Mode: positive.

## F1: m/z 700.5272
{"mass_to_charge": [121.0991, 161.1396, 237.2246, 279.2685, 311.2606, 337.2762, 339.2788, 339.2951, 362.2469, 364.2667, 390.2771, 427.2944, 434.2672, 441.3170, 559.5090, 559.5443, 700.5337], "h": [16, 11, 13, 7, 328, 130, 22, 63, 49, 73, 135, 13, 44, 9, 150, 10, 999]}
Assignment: C39H74NO7P, [M+H]+: PE O-34:3 or an isomer (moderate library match). Only the total of carbons and double bonds is known. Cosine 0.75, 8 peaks. Observed at 6.6 min.
Fragment ions: 311.2606 C22H33N+•; 337.2762 C24H35N+•; 390.2771 C20H41NO4P+; 559.5090 C37H67O3+; 700.5337 C39H75NO7P+ precursor

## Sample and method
Species: Mus musculus
Sex: female
Material: retinal tissue
Method: QTOF positive mode
Time: 1 year old
Genotype: ABCA1/ABCG1 double knockout, macrophage specific (LysM Cre)
Dataset: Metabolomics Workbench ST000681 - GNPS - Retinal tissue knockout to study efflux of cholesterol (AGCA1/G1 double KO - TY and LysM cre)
